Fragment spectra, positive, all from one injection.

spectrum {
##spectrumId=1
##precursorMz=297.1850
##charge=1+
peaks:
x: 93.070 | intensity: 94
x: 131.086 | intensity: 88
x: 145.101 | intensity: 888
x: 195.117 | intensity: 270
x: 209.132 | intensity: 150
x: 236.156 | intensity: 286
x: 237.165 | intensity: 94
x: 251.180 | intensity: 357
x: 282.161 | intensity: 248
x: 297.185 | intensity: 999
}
Composition C20H25O2+; not identified further. RT 436 s.
Peaks:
  93.070 = C7H9+
  131.086 = C10H11+
  145.101 = C11H13+
  195.117 = C15H15+
  209.132 = C16H17+
  236.156 = C18H20+•
  237.165 = C18H21+
  251.180 = C19H23+
  282.161 = C19H22O2+•
  297.185 = C20H25O2+ precursor

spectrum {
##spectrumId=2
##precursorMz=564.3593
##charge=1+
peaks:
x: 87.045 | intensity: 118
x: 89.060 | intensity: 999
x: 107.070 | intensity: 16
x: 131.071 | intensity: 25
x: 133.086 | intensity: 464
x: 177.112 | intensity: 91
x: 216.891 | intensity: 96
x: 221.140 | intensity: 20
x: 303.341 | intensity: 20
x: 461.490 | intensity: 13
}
C24H50O13, [M+NH4]+: dodecaethylene glycol or an isomer (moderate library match). OCCOCCOCCOCCOCCOCCOCCOCCOCCOCCOCCOCCO. RT 222 s.
Peaks:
  87.045 = C4H7O2+
  89.060 = C4H9O2+
  131.071 = C6H11O3+
  133.086 = C6H13O3+
  177.112 = C8H17O4+
  221.140 = C10H21O5+

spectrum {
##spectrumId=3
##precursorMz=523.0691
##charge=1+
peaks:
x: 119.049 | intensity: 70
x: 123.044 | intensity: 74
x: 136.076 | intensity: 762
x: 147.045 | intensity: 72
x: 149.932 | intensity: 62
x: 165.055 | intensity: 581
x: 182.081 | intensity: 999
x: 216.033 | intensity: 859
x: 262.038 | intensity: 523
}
Composition C18H23N2O12S2+; not identified further. RT 58 s.
Peaks:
  119.049 = C8H7O+
  123.044 = C7H7O2+
  136.076 = C8H10NO+
  147.045 = C9H7O2+
  149.932 = C2NO3S2+
  165.055 = C9H9O3+
  182.081 = C9H12NO3+

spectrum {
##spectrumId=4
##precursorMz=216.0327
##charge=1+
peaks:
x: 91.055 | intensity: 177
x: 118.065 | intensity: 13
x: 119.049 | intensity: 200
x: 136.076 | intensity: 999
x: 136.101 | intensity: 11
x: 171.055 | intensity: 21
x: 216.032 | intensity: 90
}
Composition C8H10NO4S+; not identified further. RT 56 s.
Peaks:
  91.055 = C7H7+
  119.049 = C8H7O+
  136.076 = C8H10NO+
  216.032 = C8H10NO4S+ precursor

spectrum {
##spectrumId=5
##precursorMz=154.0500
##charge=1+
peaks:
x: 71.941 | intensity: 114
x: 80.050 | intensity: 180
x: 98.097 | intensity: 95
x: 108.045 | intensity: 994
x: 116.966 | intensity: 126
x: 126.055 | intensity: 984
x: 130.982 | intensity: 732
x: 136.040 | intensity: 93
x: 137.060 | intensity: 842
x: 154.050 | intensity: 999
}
Likely formula C7H7NO3 ([M+H]+, ion C7H8NO3+). RT 137 s.
Peaks:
  80.050 = C5H6N+
  108.045 = C6H6NO+
  126.055 = C6H8NO2+
  136.040 = C7H6NO2+
  154.050 = C7H8NO3+ precursor

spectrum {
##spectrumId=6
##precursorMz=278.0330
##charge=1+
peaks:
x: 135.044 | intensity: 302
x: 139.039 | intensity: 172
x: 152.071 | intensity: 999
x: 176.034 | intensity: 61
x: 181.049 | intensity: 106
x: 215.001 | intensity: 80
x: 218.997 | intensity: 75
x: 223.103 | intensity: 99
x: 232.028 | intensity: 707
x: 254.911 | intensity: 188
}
Likely formula C9H11NO7S ([M+H]+, ion C9H12NO7S+). Class: Carboxylic acids and derivatives. RT 62 s.
Peaks:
  135.044 = C8H7O2+
  139.039 = C7H7O3+
  152.071 = C8H10NO2+
  176.034 = C9H6NO3+
  181.049 = C9H9O4+
  215.001 = C8H7O5S+
  218.997 = C7H7O6S+
  232.028 = C8H10NO5S+
Ranked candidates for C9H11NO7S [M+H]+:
  DOPA sulfate, NC(Cc1ccc(O)c(OS(=O)(=O)O)c1)C(=O)O, p=18%
  something else, p=82%

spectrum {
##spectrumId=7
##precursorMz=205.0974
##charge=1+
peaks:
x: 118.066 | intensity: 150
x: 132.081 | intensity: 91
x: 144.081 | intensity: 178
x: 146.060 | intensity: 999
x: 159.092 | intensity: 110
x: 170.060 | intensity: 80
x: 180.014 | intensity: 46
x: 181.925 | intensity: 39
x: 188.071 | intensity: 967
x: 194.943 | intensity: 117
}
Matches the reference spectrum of Tryptophan. Formula C11H12N2O2, ion [M+H]+, structure NC(Cc1c[nH]c2ccccc12)C(=O)O. Alternative with the same formula: O=C(O)CNCc1c[nH]c2ccccc12. RT 102 s.
Peaks:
  118.066 = C8H8N+
  132.081 = C9H10N+
  144.081 = C10H10N+
  146.060 = C9H8NO+
  159.092 = C10H11N2+
  188.071 = C11H10NO2+

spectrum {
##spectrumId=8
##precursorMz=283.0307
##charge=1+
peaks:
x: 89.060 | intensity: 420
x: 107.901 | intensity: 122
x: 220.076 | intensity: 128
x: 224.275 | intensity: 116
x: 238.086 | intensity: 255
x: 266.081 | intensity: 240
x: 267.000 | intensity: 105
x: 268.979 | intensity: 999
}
Not annotated. RT 149 s.

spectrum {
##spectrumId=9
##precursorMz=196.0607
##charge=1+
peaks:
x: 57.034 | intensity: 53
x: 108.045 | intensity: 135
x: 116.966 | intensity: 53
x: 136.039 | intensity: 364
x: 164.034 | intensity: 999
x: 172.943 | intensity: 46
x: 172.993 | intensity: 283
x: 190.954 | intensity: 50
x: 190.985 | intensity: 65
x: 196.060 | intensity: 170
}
Likely formula C9H9NO4 ([M+H]+, ion C9H10NO4+). RT 72 s.
Peaks:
  57.034 = C3H5O+
  108.045 = C6H6NO+
  136.039 = C7H6NO2+
  164.034 = C8H6NO3+
  196.060 = C9H10NO4+ precursor

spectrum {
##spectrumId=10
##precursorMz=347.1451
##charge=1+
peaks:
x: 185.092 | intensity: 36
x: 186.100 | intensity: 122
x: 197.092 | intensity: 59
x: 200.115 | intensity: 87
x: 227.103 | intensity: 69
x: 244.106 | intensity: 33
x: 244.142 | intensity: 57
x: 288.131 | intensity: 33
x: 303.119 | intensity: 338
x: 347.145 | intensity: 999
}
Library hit: Porphyra-334; C14H22N2O8; [M+H]+; COC1=C(NC(C(=O)O)C(C)O)CC(O)(CO)CC1=NCC(=O)O. Class: Organic acids and derivatives / Carboxylic acids and derivatives. RT 48 s.
Peaks:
  185.092 = C8H13N2O3+
  197.092 = C9H13N2O3+
  227.103 = C10H15N2O4+
  347.145 = C14H23N2O8+ precursor

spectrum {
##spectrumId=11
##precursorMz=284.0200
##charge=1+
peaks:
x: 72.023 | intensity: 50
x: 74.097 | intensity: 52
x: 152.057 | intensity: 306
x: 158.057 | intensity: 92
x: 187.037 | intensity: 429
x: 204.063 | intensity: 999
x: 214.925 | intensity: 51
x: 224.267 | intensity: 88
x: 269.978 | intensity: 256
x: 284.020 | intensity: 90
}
Composition C9H11NNaO6S+; not identified further. Another ion of the same compound would help confirm this. RT 56 s.
Peaks:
  187.037 = C9H8NaO3+
  204.063 = C9H11NNaO3+
  284.020 = C9H11NNaO6S+ precursor

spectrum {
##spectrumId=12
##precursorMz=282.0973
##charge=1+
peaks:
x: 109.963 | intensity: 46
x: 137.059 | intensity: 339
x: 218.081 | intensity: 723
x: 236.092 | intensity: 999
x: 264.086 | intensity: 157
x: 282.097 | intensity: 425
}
Likely formula C13H15NO6 ([M+H]+, ion C13H16NO6+). RT 49 s.
Peaks:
  137.059 = C8H9O2+
  218.081 = C12H12NO3+
  236.092 = C12H14NO4+
  282.097 = C13H16NO6+ precursor
Ranked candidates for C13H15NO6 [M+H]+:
  O=C(O)CCC(=NCCc1ccc(O)c(O)c1)C(=O)O (in silico), p=9%
  O=C(O)C(Cc1ccc(O)c(O)c1)N1CC(O)CC1=O, p=8%
  O=C(CCC(=O)C(=O)O)NCCc1ccc(O)c(O)c1 (in silico), p=4%
  C=CC1=C(C=CO)C(=O)N(C(CCC(=O)O)C(=O)O)C1, p=3%
  something else, p=76%

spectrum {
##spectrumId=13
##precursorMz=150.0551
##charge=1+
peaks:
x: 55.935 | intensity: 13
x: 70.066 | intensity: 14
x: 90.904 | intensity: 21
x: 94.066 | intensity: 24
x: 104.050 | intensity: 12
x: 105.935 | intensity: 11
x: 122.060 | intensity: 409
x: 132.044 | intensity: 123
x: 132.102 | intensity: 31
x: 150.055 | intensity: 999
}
Composition C8H8NO2+; not identified further. RT 46 s.
Peaks:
  94.066 = C6H8N+
  122.060 = C7H8NO+
  132.044 = C8H6NO+
  150.055 = C8H8NO2+ precursor
Ranked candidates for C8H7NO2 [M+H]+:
  3H-indole-2,3-diol, OC1=Nc2ccccc2C1O, p=23%
  5-Hydroxyoxindole, O=C1Cc2cc(O)ccc2N1, p=7%
  2H-1,4-Benzoxazin-3(4H)-one, O=C1COc2ccccc2N1, p=3%
  something else, p=67%

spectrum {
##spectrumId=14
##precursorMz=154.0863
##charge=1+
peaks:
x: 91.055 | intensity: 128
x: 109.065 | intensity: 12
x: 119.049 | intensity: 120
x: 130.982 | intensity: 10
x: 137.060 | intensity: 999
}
Composition C8H12NO2+; not identified further. RT 45 s.
Peaks:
  91.055 = C7H7+
  119.049 = C8H7O+
  137.060 = C8H9O2+

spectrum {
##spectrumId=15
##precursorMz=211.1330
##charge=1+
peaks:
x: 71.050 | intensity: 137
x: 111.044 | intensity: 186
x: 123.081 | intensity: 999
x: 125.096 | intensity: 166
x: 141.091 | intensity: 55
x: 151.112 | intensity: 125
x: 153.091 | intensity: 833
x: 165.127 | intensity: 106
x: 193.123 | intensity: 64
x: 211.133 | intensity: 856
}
Composition C12H19O3+; not identified further. RT 363 s.
Peaks:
  71.050 = C4H7O+
  111.044 = C6H7O2+
  123.081 = C8H11O+
  125.096 = C8H13O+
  141.091 = C8H13O2+
  151.112 = C10H15O+
  153.091 = C9H13O2+
  165.127 = C11H17O+
  193.123 = C12H17O2+
  211.133 = C12H19O3+ precursor

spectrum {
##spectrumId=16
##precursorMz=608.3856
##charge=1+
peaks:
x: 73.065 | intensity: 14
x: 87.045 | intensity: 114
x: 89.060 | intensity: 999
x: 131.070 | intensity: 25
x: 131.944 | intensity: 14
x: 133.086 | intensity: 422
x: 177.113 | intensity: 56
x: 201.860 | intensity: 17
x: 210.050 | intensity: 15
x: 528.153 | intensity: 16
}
C26H54O14, seen as [M+NH4]+; assigned to HO-PEG13-OH, OCCOCCOCCOCCOCCOCCOCCOCCOCCOCCOCCOCCOCCO. Class: Organooxygen compounds. RT 233 s.
Peaks:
  87.045 = C4H7O2+
  89.060 = C4H9O2+ (*CCOCCO)
  133.086 = C6H13O3+ (*CCOCCOCCO)
  177.113 = C8H17O4+ (*CCOCCOCCOCCO)
Ranked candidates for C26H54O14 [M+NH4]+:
  HO-PEG13-OH, OCCOCCOCCOCCOCCOCCOCCOCCOCCOCCOCCOCCOCCO, p=97%
  something else, p=3%

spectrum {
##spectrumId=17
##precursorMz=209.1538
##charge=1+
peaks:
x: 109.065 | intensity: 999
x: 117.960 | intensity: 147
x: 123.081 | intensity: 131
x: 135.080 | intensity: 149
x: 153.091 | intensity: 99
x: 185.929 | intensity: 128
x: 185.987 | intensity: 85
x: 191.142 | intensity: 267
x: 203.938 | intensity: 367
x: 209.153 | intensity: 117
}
Composition C13H21O2+; not identified further. Another ion of the same compound would help confirm this. RT 342 s.
Peaks:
  109.065 = C7H9O+
  123.081 = C8H11O+
  135.080 = C9H11O+
  153.091 = C9H13O2+
  209.153 = C13H21O2+ precursor

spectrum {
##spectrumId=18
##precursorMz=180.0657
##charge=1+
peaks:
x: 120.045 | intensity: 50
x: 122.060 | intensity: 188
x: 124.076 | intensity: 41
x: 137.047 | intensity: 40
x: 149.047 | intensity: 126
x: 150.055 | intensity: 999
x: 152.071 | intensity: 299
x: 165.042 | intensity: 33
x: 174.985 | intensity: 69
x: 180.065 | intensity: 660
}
Composition C9H10NO3+; not identified further. RT 79 s.
Peaks:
  120.045 = C7H6NO+
  122.060 = C7H8NO+
  124.076 = C7H10NO+
  149.047 = C8H7NO2+•
  150.055 = C8H8NO2+
  152.071 = C8H10NO2+
  180.065 = C9H10NO3+ precursor

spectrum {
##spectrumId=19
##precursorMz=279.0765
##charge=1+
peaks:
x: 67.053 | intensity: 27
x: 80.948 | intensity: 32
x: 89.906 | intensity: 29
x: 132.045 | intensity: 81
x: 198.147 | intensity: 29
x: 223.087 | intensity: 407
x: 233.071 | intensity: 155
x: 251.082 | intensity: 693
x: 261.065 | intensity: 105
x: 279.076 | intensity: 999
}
Composition C16H11N2O3+; not identified further. RT 370 s.
Peaks:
  132.045 = C8H6NO+
  223.087 = C14H11N2O+
  233.071 = C15H9N2O+
  251.082 = C15H11N2O2+
  279.076 = C16H11N2O3+ precursor
Ranked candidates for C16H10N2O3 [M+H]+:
  2-(2,7-dihydroxy-1H-indol-3-yl)indol-3-one, O=C1C(c2c(O)[nH]c3c(O)cccc23)=Nc2ccccc21, p=9%
  Dehydroxymethylflazine, O=C(O)c1cc2c([nH]c3ccccc32)c(-c2ccco2)n1, p=4%
  something else, p=87%

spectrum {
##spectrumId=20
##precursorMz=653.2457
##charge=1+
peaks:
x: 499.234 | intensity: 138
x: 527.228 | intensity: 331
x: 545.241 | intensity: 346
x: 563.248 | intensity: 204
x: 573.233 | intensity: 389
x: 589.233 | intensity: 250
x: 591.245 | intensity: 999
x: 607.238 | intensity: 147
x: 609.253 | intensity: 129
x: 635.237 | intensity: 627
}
C31H32F3N8O5+ fits the precursor and fragments; [M+H]+ of C31H31F3N8O5. Structure not assigned. RT 284 s.
Peaks:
  527.228 = C28H30F3N4O3+
  545.241 = C29H28F3N8+
  589.233 = C29H30FN8O5+
  591.245 = C30H30F3N8O2+
  607.238 = C30H31F2N7O5+•
  635.237 = C31H30F3N8O4+

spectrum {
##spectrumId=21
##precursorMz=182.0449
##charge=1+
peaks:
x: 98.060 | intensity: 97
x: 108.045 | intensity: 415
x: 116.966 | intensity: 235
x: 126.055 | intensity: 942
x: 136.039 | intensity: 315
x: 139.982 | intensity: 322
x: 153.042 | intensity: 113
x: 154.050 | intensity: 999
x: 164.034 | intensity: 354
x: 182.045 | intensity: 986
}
Likely formula C8H7NO4 ([M+H]+, ion C8H8NO4+). RT 140 s.
Peaks:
  98.060 = C5H8NO+
  108.045 = C6H6NO+
  126.055 = C6H8NO2+
  136.039 = C7H6NO2+
  153.042 = C7H7NO3+•
  154.050 = C7H8NO3+
  164.034 = C8H6NO3+
  182.045 = C8H8NO4+ precursor

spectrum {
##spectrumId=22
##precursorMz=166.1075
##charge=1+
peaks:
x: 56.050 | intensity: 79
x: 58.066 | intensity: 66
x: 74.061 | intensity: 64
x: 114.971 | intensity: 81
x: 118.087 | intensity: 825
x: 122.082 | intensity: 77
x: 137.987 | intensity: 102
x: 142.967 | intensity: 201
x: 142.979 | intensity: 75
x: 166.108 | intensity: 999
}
Composition C6H16NO4+; not identified further. RT 254 s.
Peaks:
  56.050 = C3H6N+
  58.066 = C3H8N+
  74.061 = C3H8NO+
  118.087 = C5H12NO2+
  122.082 = C4H12NO3+
  166.108 = C6H16NO4+ precursor
Ranked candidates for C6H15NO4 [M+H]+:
  2-hydroxy-N,N-bis(2-hydroxyethyl)ethanamine oxide, [O-][N+](CCO)(CCO)CCO, p=45%
  something else, p=55%

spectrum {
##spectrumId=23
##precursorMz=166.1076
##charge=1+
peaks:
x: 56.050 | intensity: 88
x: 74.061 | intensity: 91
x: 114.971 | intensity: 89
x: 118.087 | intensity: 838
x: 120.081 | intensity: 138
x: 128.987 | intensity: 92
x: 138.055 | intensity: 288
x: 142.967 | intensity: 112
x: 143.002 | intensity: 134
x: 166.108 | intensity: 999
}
Composition C6H16NO4+; not identified further. RT 58 s.
Peaks:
  56.050 = C3H6N+
  74.061 = C3H8NO+
  118.087 = C5H12NO2+
  166.108 = C6H16NO4+ precursor
Ranked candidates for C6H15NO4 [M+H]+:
  2-hydroxy-N,N-bis(2-hydroxyethyl)ethanamine oxide, [O-][N+](CCO)(CCO)CCO, p=45%
  something else, p=55%

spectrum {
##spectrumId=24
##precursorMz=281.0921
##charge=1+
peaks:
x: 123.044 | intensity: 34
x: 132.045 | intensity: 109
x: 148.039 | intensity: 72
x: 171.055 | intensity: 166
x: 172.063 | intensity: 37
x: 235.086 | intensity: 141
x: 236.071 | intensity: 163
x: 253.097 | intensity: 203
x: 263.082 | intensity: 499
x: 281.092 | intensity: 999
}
Likely formula C16H12N2O3 ([M+H]+, ion C16H13N2O3+). RT 368 s.
Peaks:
  123.044 = C7H7O2+
  132.045 = C8H6NO+
  148.039 = C8H6NO2+
  171.055 = C10H7N2O+
  235.086 = C15H11N2O+
  236.071 = C15H10NO2+
  263.082 = C16H11N2O2+
  281.092 = C16H13N2O3+ precursor
Ranked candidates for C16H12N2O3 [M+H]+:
  Oc1ccc2[nH]cc(-c3c[nH]c4cc(O)c(O)cc34)c2c1 (in silico), p=14%
  N=C1c2cc(O)ccc2OC1C1C(=O)Nc2ccccc21 (in silico), p=4%
  something else, p=82%

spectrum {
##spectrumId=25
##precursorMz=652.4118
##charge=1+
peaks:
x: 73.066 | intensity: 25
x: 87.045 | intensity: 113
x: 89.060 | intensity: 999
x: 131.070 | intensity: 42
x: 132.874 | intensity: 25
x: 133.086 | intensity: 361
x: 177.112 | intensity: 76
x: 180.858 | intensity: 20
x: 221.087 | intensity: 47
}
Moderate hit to HO-PEG14-OH, OCCOCCOCCOCCOCCOCCOCCOCCOCCOCCOCCOCCOCCOCCO; C28H58O15 as [M+NH4]+. The formula is firmer than the structure. RT 243 s.
Peaks:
  73.066 = C4H9O+
  87.045 = C4H7O2+
  89.060 = C4H9O2+
  131.070 = C6H11O3+
  133.086 = C6H13O3+
  177.112 = C8H17O4+

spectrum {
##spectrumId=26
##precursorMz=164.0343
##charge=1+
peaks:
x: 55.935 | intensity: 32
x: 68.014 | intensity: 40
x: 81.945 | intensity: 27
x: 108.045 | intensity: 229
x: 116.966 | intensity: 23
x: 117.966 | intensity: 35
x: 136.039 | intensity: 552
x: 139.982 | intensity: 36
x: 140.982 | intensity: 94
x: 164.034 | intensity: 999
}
Composition C8H6NO3+; not identified further. RT 131 s.
Peaks:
  68.014 = C3H2NO+
  108.045 = C6H6NO+
  136.039 = C7H6NO2+
  164.034 = C8H6NO3+ precursor
Ranked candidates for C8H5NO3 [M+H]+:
  6-hydroxy-1,3-benzoxazole-2-carbaldehyde, O=Cc1nc2ccc(O)cc2o1, p=12%
  5-hydroxy-1,3-benzoxazole-2-carbaldehyde, O=Cc1nc2cc(O)ccc2o1, p=12%
  something else, p=76%

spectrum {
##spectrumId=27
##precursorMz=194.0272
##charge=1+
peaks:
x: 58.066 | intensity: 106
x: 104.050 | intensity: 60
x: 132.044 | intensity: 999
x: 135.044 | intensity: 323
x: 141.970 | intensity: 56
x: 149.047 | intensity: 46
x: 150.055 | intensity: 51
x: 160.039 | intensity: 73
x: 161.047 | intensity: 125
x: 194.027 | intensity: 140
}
Best ion formula, uncertain: C9H8NO2S+. RT 244 s.
Peaks:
  104.050 = C7H6N+
  132.044 = C8H6NO+
  135.044 = C8H7O2+
  150.055 = C8H8NO2+
  160.039 = C9H6NO2+
  161.047 = C9H7NO2+•
  194.027 = C9H8NO2S+ precursor

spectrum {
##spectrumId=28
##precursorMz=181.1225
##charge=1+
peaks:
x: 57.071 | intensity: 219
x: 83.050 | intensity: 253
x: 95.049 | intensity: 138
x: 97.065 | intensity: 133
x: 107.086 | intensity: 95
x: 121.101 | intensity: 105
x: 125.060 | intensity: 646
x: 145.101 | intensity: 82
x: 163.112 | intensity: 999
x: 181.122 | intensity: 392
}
Likely formula C11H16O2 ([M+H]+, ion C11H17O2+). RT 204 s.
Peaks:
  57.071 = C4H9+
  83.050 = C5H7O+
  95.049 = C6H7O+
  97.065 = C6H9O+
  107.086 = C8H11+
  121.101 = C9H13+
  125.060 = C7H9O2+
  145.101 = C11H13+
  163.112 = C11H15O+
  181.122 = C11H17O2+ precursor
Ranked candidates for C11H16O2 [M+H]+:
  3-methyl-1-(7-oxabicyclo[2.2.1]heptan-2-yl)but-2-en-1-one, CC(C)=CC(=O)C1CC2CCC1O2, p=7%
  2,2-dimethyl-5,6,7,8-tetrahydro-3H-chromen-4-one, CC1(C)CC(=O)C2=C(CCCC2)O1, p=6%
  CC(C)=CC(=O)CC1CCCC1=O (in silico), p=3%
  something else, p=84%

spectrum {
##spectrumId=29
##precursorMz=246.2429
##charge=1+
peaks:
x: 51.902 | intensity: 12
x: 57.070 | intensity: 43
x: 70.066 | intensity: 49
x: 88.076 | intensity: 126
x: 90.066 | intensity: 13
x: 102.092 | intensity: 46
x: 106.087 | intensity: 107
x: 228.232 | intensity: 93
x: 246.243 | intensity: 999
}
Composition C14H32NO2+; not identified further. RT 335 s.
Peaks:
  57.070 = C4H9+
  246.243 = C14H32NO2+ precursor

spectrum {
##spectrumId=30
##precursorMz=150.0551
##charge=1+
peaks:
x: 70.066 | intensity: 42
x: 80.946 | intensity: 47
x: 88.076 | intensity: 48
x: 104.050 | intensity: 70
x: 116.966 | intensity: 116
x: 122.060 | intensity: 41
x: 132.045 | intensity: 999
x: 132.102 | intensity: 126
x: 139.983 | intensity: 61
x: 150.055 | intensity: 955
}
Composition C8H8NO2+; not identified further. Another ion of the same compound would help confirm this. RT 134 s.
Peaks:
  104.050 = C7H6N+
  122.060 = C7H8NO+
  132.045 = C8H6NO+
  150.055 = C8H8NO2+ precursor

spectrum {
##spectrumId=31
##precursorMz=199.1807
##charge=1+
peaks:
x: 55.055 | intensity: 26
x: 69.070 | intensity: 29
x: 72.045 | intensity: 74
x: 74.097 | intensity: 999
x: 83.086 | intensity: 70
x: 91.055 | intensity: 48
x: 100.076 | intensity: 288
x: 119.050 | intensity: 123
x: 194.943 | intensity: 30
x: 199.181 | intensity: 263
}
Likely formula C11H22N2O ([M+H]+, ion C11H23N2O+). Class: Organic carbonic acids and derivatives. RT 58 s.
Peaks:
  72.045 = C3H6NO+
  74.097 = C4H12N+
  83.086 = C6H11+
  91.055 = C7H7+
  100.076 = C5H10NO+
  199.181 = C11H23N2O+ precursor
Ranked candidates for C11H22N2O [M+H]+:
  3-cyclohexyl-1,1-diethylurea, CCN(CC)C(=O)NC1CCCCC1, p=20%
  something else, p=80%

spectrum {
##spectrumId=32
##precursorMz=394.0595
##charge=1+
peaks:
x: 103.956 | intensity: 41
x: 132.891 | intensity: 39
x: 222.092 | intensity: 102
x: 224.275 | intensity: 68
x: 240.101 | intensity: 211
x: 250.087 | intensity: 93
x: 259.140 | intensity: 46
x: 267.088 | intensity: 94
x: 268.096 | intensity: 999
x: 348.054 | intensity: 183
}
No confident match or formula. RT 110 s.

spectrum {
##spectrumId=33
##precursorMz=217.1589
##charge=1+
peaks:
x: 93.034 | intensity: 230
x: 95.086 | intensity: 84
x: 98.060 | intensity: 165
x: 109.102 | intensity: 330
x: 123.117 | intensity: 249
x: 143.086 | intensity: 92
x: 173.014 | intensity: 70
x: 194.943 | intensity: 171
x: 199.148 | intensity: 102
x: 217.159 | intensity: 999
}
Composition C15H21O+; not identified further. RT 424 s.
Peaks:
  93.034 = C6H5O+
  95.086 = C7H11+
  109.102 = C8H13+
  123.117 = C9H15+
  143.086 = C11H11+
  217.159 = C15H21O+ precursor

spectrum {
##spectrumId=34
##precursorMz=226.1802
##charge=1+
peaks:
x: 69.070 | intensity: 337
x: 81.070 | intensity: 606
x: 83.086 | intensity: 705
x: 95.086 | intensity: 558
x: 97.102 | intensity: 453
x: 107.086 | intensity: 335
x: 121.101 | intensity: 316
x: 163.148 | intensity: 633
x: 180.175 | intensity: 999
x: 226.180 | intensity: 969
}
Composition C13H24NO2+; not identified further. RT 405 s.
Peaks:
  69.070 = C5H9+
  81.070 = C6H9+
  83.086 = C6H11+
  95.086 = C7H11+
  97.102 = C7H13+
  107.086 = C8H11+
  121.101 = C9H13+
  163.148 = C12H19+
  180.175 = C12H22N+
  226.180 = C13H24NO2+ precursor

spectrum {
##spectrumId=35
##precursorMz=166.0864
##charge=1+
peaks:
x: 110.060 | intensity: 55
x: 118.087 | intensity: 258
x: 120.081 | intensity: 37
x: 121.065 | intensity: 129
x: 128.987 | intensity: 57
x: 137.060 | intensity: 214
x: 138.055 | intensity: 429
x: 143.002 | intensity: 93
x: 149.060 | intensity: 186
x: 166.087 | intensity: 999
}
Composition C9H12NO2+; not identified further. RT 49 s.
Peaks:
  110.060 = C6H8NO+
  120.081 = C8H10N+
  121.065 = C8H9O+
  137.060 = C8H9O2+
  138.055 = C7H8NO2+
  149.060 = C9H9O2+
  166.087 = C9H12NO2+ precursor

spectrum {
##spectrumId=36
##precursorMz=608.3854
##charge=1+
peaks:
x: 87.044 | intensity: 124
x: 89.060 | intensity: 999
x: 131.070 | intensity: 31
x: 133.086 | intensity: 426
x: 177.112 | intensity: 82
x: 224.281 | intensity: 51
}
C26H54O14, seen as [M+NH4]+; assigned to HO-PEG13-OH, OCCOCCOCCOCCOCCOCCOCCOCCOCCOCCOCCOCCOCCO. RT 254 s.
Peaks:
  87.044 = C4H7O2+
  89.060 = C4H9O2+ (*CCOCCO)
  133.086 = C6H13O3+ (*CCOCCOCCO)
  177.112 = C8H17O4+ (*CCOCCOCCOCCO)
Ranked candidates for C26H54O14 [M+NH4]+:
  HO-PEG13-OH, OCCOCCOCCOCCOCCOCCOCCOCCOCCOCCOCCOCCOCCO, p=97%
  something else, p=3%

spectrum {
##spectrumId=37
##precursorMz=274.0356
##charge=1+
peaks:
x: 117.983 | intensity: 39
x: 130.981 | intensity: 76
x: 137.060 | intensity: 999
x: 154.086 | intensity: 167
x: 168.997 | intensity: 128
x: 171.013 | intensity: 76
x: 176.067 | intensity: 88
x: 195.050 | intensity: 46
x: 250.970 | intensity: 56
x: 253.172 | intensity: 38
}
No annotation. RT 45 s.

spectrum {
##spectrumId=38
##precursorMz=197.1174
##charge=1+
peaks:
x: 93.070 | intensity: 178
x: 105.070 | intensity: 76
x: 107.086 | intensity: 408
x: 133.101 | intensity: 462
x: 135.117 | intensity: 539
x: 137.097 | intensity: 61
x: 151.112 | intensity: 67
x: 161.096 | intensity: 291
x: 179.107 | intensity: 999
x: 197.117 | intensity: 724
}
Level 2: Loliolide | C11H16O3 | [M+H]+ | CC1(C)CC(O)CC2(C)OC(=O)C=C12. (Organoheterocyclic compounds / Benzofurans). RT 248 s.
Peaks:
  93.070 = C7H9+
  105.070 = C8H9+
  107.086 = C8H11+
  133.101 = C10H13+
  135.117 = C10H15+
  137.097 = C9H13O+
  151.112 = C10H15O+
  161.096 = C11H13O+
  179.107 = C11H15O2+
  197.117 = C11H17O3+ precursor

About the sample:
Species: Ulva
Acquired on: Q Exactive HF
Preparation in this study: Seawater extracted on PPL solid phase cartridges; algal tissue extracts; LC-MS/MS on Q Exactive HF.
Sample metadata: setting: kelp forest site 2; material: algal tissue extract
Title: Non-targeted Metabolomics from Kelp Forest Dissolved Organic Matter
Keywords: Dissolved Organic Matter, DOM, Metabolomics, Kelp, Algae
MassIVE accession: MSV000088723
